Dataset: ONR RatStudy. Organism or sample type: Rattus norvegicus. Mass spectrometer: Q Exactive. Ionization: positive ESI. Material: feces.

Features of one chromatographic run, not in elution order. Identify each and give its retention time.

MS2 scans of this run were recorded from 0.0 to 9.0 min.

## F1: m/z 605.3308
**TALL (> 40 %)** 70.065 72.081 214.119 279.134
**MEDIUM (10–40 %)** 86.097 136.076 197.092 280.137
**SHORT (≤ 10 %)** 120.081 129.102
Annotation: Ion C29H45N6O8+, likely [M+H]+ of C29H44N6O8; structure open. Class: Polypeptides. It comes off at 2.4 min.
Peaks:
  279.134: C14H19N2O4+
  214.119: C9H16N3O3+
  197.092: C9H13N2O3+
  136.076: C8H10NO+
  129.102: C6H13N2O+
  120.081: C8H10N+
  86.097: C5H12N+
  72.081: C4H10N+
  70.065: C4H8N+

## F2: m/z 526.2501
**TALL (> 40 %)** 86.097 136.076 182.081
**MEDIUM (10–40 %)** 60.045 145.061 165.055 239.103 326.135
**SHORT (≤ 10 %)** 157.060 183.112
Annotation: Ion C23H36N5O9+, likely [M+H]+ of C23H35N5O9; structure open. Class: Polypeptides. It comes off at 1.5 min.
Peaks:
  326.135: C14H20N3O6+
  239.103: C11H15N2O4+
  183.112: C9H15N2O2+
  182.081: C9H12NO3+
  165.055: C9H9O3+
  157.060: C6H9N2O3+
  145.061: C5H9N2O3+
  136.076: C8H10NO+
  86.097: C5H12N+
  60.045: C2H6NO+
Ranked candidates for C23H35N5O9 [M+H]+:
  21% CC(C)CC(N)C(=O)NC(CO)C(=O)NC(CO)C(=O)NCC(=O)NC(Cc1ccc(O)cc1)C(=O)O (in silico)
  79% something else

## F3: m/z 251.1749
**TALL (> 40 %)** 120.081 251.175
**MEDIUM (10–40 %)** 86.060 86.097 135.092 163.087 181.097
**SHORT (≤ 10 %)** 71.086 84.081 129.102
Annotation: Composition C14H23N2O2+; not identified further. Class: Carboxylic acids and derivatives. It comes off at 1.8 min.
Peaks:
  251.175: C14H23N2O2+ (precursor)
  181.097: C9H13N2O2+
  163.087: C9H11N2O+
  135.092: C8H11N2+
  129.102: C6H13N2O+
  120.081: C8H10N+
  86.097: C5H12N+
  86.060: C4H8NO+
  84.081: C5H10N+
  71.086: C5H11+

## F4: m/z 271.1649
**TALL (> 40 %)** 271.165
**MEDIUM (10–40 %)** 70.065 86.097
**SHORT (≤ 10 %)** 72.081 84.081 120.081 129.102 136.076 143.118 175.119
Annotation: Best ion formula, uncertain: C13H23N2O4+. It comes off at 1.6 min.
Peaks:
  271.165: C13H23N2O4+ (precursor)
  143.118: C7H15N2O+
  136.076: C8H10NO+
  129.102: C6H13N2O+
  120.081: C8H10N+
  86.097: C5H12N+
  84.081: C5H10N+
  72.081: C4H10N+
  70.065: C4H8N+

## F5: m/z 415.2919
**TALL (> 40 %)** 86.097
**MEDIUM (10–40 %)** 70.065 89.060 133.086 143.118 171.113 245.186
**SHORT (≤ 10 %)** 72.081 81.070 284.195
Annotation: Ion C20H39N4O5+, likely [M+H]+ of C20H38N4O5; structure open. It comes off at 2.8 min.
Peaks:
  245.186: C12H25N2O3+
  171.113: C8H15N2O2+
  143.118: C7H15N2O+
  86.097: C5H12N+
  81.070: C6H9+
  72.081: C4H10N+
  70.065: C4H8N+

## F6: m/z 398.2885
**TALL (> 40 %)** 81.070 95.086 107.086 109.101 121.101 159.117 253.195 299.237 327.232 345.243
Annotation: Ion C22H40NO5+, likely [M+NH4]+ of C22H36O5; structure open. Class: Steroids and steroid derivatives. It comes off at 3.4 min.
Peaks:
  345.243: C22H33O3+
  327.232: C22H31O2+
  299.237: C21H31O+
  253.195: C19H25+
  159.117: C12H15+
  109.101: C8H13+
  107.086: C8H11+
  95.086: C7H11+
  81.070: C6H9+
Ranked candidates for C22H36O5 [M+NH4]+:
  11% Dinorhyocholic acid, CC(C(=O)O)C1CCC2C3C(O)C(O)C4CC(O)CCC4(C)C3CCC12C
  7% Dinoravicholic acid, CC(C(=O)O)C1C(O)CC2C3C(O)CC4CC(O)CCC4(C)C3CCC21C
  4% CC(C(=O)O)C1CCC2C3CCC4CC(O)(O)CCC4(C)C3CC(O)C12C
  78% something else

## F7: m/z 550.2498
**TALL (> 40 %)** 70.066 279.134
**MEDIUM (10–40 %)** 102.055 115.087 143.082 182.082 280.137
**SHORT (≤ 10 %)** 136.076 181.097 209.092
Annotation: Composition C25H36N5O9+; not identified further. It comes off at 1.5 min.
Peaks:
  279.134: C14H19N2O4+
  209.092: C10H13N2O3+
  182.082: C9H12NO3+
  181.097: C9H13N2O2+
  143.082: C6H11N2O2+
  136.076: C8H10NO+
  115.087: C5H11N2O+
  102.055: C4H8NO2+
  70.066: C4H8N+

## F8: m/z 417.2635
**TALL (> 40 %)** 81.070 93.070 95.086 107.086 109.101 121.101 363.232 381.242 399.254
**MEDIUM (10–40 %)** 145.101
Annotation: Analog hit: Gitoxigenin | CC12CCC(O)CC1CCC1C2CCC2(C)C(C3=CC(=O)OC3)C(O)CC12O | [M+H-H2O]+ | delta +44.0262 | +C2H4O. Ion formula C25H37O5+. The link is tentative. It comes off at 3.5 min.
Peaks:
  399.254: C25H35O4+
  381.242: C25H33O3+
  363.232: C25H31O2+
  145.101: C11H13+
  109.101: C8H13+
  107.086: C8H11+
  95.086: C7H11+
  93.070: C7H9+
  81.070: C6H9+

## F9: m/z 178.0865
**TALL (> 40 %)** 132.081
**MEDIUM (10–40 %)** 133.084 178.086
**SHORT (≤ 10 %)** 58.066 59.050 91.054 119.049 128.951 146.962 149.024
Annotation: Ion C10H12NO2+, likely [M+H]+ of C10H11NO2; structure open. It comes off at 2.3 min.
Peaks:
  178.086: C10H12NO2+ (precursor)
  132.081: C9H10N+
Ranked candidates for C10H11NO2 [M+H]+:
  12% 1,2,3,4-Tetrahydroisoquinoline-3-carboxylic acid, O=C(O)C1Cc2ccccc2CN1
  3% O=C(O)C1NCCc2ccccc21
  85% something else

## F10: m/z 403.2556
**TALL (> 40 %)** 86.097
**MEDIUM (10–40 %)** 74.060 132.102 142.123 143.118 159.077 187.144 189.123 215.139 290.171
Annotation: Ion C18H35N4O6+, likely [M+H]+ of C18H34N4O6; structure open. Class: Polypeptides. It comes off at 2.1 min.
Peaks:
  290.171: C12H24N3O5+
  215.139: C10H19N2O3+
  189.123: C8H17N2O3+
  187.144: C9H19N2O2+
  159.077: C6H11N2O3+
  143.118: C7H15N2O+
  142.123: C8H16NO+
  132.102: C6H14NO2+
  86.097: C5H12N+
  74.060: C3H8NO+

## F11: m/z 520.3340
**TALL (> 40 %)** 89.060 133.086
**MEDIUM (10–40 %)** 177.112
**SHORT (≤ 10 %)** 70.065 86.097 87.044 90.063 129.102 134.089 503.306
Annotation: Composition C22H50NO12+; not identified further. Class: Organooxygen compounds. It comes off at 2.4 min.
Peaks:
  503.306: C22H47O12+
  177.112: C8H17O4+
  89.060: C4H9O2+
  87.044: C4H7O2+

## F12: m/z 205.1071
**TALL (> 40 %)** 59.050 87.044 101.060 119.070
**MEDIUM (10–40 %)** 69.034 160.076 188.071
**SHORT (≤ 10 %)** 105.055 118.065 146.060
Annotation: Ion C9H17O5+, likely [M+H]+ of C9H16O5; structure open. It comes off at 2.3 min.
Peaks:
  119.070: C5H11O3+
  105.055: C4H9O3+
  101.060: C5H9O2+
  87.044: C4H7O2+
  69.034: C4H5O+
  59.050: C3H7O+
Ranked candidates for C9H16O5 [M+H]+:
  11% [(2R)-4-methoxy-4-oxobutan-2-yl] (3R)-3-hydroxybutanoate, COC(=O)CC(C)OC(=O)CC(C)O (in silico)
  89% something else

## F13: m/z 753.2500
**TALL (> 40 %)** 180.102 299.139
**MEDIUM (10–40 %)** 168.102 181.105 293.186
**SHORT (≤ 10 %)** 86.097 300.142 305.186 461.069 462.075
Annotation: Formula C29H44N4O17S ([M+H]+), rings plus double bonds: 10. No structure assigned. It comes off at 3.2 min.
Peaks:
  305.186: C17H25N2O3+
  293.186: C16H25N2O3+
  180.102: C10H14NO2+
  168.102: C9H14NO2+

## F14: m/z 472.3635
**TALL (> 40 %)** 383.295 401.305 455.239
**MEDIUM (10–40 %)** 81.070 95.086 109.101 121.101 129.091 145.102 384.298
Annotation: Ion C26H50NO6+, likely [M+NH4]+ of C26H46O6; structure open. Class: Steroids and steroid derivatives. It comes off at 3.3 min.
Peaks:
  401.305: C26H41O3+
  383.295: C26H39O2+
  145.102: C11H13+
  129.091: C7H13O2+
  109.101: C8H13+
  95.086: C7H11+
  81.070: C6H9+

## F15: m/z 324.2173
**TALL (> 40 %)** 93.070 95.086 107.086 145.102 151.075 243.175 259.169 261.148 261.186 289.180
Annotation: Composition C18H30NO4+; not identified further. It comes off at 3.7 min.
Peaks:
  289.180: C18H25O3+
  261.186: C17H25O2+
  261.148: C16H21O3+
  259.169: C17H23O2+
  243.175: C17H23O+
  151.075: C9H11O2+
  145.102: C11H13+
  107.086: C8H11+
  95.086: C7H11+
  93.070: C7H9+

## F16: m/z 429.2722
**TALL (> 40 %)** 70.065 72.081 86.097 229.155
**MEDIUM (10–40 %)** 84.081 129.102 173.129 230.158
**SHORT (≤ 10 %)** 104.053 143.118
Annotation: Ion C20H37N4O6+, likely [M+H]+ of C20H36N4O6; structure open. It comes off at 2.0 min.
Peaks:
  229.155: C11H21N2O3+
  173.129: C8H17N2O2+
  143.118: C7H15N2O+
  129.102: C6H13N2O+
  86.097: C5H12N+
  84.081: C5H10N+
  72.081: C4H10N+
  70.065: C4H8N+
Ranked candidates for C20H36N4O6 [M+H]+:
  9% CCC(C)C(NC(=O)C1CCCN1C(=O)C(NC(=O)C(N)C(C)O)C(C)C)C(=O)O (in silico)
  3% CC(C)CC(NC(=O)C1CCCN1C(=O)C(NC(=O)C(N)C(C)O)C(C)C)C(=O)O (in silico)
  88% something else

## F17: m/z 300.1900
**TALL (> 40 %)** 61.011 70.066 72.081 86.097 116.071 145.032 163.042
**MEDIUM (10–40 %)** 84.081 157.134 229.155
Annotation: Ion C14H26N3O4+, likely [M+H]+ of C14H25N3O4; structure open. Class: Carboxylic acids and derivatives. It comes off at 1.4 min.
Peaks:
  229.155: C11H21N2O3+
  157.134: C8H17N2O+
  116.071: C5H10NO2+
  86.097: C5H12N+
  84.081: C5H10N+
  72.081: C4H10N+
  70.066: C4H8N+
Ranked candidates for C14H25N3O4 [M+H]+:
  33% Ala-Ile-Pro, CCC(C)C(NC(=O)C(C)N)C(=O)N1CCCC1C(=O)O
  9% Ala-Leu-Pro, CC(C)CC(NC(=O)C(C)N)C(=O)N1CCCC1C(=O)O
  4% Leu-Ala-Pro, CC(C)CC(N)C(=O)NC(C)C(=O)N1CCCC1C(=O)O
  54% something else

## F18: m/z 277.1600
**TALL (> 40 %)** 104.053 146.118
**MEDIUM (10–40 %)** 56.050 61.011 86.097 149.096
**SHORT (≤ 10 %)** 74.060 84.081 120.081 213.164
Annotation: Ion C12H25N2O3S+, likely [M+H]+ of C12H24N2O3S; structure open. Class: Carboxylic acids and derivatives. It comes off at 2.5 min.
Peaks:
  149.096: C10H13O+
  146.118: C7H16NO2+
  120.081: C8H10N+
  104.053: C4H10NS+
  86.097: C5H12N+
  84.081: C5H10N+
  74.060: C3H8NO+
  61.011: C2H5S+
  56.050: C3H6N+
Ranked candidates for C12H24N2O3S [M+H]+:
  18% COC(=O)C(CC(C)C)NC(=O)C(N)CCSC (in silico)
  82% something else

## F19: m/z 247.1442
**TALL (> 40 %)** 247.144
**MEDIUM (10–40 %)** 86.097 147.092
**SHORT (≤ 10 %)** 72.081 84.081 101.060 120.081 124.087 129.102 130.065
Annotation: Composition C14H19N2O2+; not identified further. It comes off at 2.0 min.
Peaks:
  247.144: C14H19N2O2+ (precursor)
  147.092: C9H11N2+
  130.065: C9H8N+
  129.102: C6H13N2O+
  120.081: C8H10N+
  101.060: C5H9O2+
  86.097: C5H12N+
  84.081: C5H10N+
  72.081: C4H10N+

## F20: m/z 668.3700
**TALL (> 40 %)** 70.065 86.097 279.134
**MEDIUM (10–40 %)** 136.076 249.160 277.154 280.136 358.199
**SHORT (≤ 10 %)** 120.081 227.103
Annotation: Ion C35H50N5O8+, likely [M+H]+ of C35H49N5O8; structure open. Class: Polypeptides. It comes off at 2.8 min.
Peaks:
  358.199: C16H28N3O6+
  279.134: C14H19N2O4+
  277.154: C15H21N2O3+
  249.160: C14H21N2O2+
  227.103: C10H15N2O4+
  136.076: C8H10NO+
  120.081: C8H10N+
  86.097: C5H12N+
  70.065: C4H8N+
Ranked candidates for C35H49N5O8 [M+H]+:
  7% CCC(C)C(N)C(=O)NC(C(=O)NC(Cc1ccc(O)cc1)C(=O)N1CCCC1C(=O)NC(Cc1ccc(O)cc1)C(=O)O)C(C)CC (in silico)
  5% CCC(C)C(NC(=O)C(N)CC(C)C)C(=O)NC(Cc1ccc(O)cc1)C(=O)N1CCCC1C(=O)NC(Cc1ccc(O)cc1)C(=O)O (in silico)
  88% something else

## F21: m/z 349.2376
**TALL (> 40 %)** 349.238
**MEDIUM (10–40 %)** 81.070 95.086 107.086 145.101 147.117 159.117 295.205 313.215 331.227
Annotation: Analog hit: cholic acid | CC(CCC(=O)O)C1CCC2C3C(O)CC4CC(O)CCC4(C)C3CC(O)C12C | [M+H-H2O]+ | delta -42.0470 | -C3H6. That gives C21H33O4+. The formula is firmer than the structure. It comes off at 2.8 min.
Peaks:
  349.238: C21H33O4+ (precursor)
  331.227: C21H31O3+
  313.215: C21H29O2+
  295.205: C21H27O+
  159.117: C12H15+
  147.117: C11H15+
  145.101: C11H13+
  107.086: C8H11+
  95.086: C7H11+
  81.070: C6H9+

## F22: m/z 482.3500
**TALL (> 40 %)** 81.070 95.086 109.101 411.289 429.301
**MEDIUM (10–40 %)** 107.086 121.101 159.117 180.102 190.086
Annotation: Precursor ion composition C27H48NO6+; no structure assigned. It comes off at 3.6 min.
Peaks:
  429.301: C27H41O4+
  411.289: C27H39O3+
  190.086: C11H12NO2+
  180.102: C10H14NO2+
  159.117: C12H15+
  109.101: C8H13+
  107.086: C8H11+
  95.086: C7H11+
  81.070: C6H9+

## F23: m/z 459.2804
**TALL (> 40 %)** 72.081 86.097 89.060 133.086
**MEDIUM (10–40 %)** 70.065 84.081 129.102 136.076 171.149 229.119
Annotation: Ion C21H39N4O7+, likely [M+H]+ of C21H38N4O7; structure open. It comes off at 2.3 min.
Peaks:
  229.119: C10H17N2O4+
  171.149: C9H19N2O+
  136.076: C8H10NO+
  129.102: C6H13N2O+
  89.060: C4H9O2+
  86.097: C5H12N+
  84.081: C5H10N+
  72.081: C4H10N+
  70.065: C4H8N+

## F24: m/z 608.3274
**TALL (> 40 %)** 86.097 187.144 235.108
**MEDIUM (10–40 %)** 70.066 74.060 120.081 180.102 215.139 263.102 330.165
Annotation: Ion C29H46N5O9+, likely [M+H]+ of C29H45N5O9; structure open. It comes off at 3.0 min.
Peaks:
  330.165: C14H24N3O6+
  263.102: C13H15N2O4+
  235.108: C12H15N2O3+
  215.139: C10H19N2O3+
  187.144: C9H19N2O2+
  180.102: C10H14NO2+
  120.081: C8H10N+
  86.097: C5H12N+
  74.060: C3H8NO+
  70.066: C4H8N+

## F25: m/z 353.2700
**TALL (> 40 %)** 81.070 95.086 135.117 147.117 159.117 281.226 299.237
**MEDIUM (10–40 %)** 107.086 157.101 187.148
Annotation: Ion C21H37O4+, likely [M+H]+ of C21H36O4; structure open. Class: Steroids and steroid derivatives. It comes off at 3.6 min.
Peaks:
  299.237: C21H31O+
  281.226: C21H29+
  187.148: C14H19+
  159.117: C12H15+
  157.101: C12H13+
  147.117: C11H15+
  135.117: C10H15+
  107.086: C8H11+
  95.086: C7H11+
  81.070: C6H9+

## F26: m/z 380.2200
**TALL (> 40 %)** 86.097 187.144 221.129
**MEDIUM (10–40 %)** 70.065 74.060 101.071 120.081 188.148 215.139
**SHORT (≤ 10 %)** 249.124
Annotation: Ion C19H30N3O5+, likely [M+H]+ of C19H29N3O5; structure open. Class: Polypeptides. It comes off at 2.5 min.
Peaks:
  249.124: C13H17N2O3+
  221.129: C12H17N2O2+
  215.139: C10H19N2O3+
  187.144: C9H19N2O2+
  120.081: C8H10N+
  101.071: C4H9N2O+
  86.097: C5H12N+
  74.060: C3H8NO+
  70.065: C4H8N+
Ranked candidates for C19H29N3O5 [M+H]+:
  44% Thr-Ile-Phe, CCC(C)C(NC(=O)C(N)C(C)O)C(=O)NC(Cc1ccccc1)C(=O)O
  7% Thr-Leu-Phe, CC(C)CC(NC(=O)C(N)C(C)O)C(=O)NC(Cc1ccccc1)C(=O)O
  49% something else

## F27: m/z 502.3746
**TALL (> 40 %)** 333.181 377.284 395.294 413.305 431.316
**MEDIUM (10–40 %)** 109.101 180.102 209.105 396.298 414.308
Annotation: Composition C27H52NO7+; not identified further. Class: Steroids and steroid derivatives. It comes off at 3.2 min.
Peaks:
  431.316: C27H43O4+
  413.305: C27H41O3+
  209.105: C11H15NO3+•
  180.102: C10H14NO2+
  109.101: C8H13+
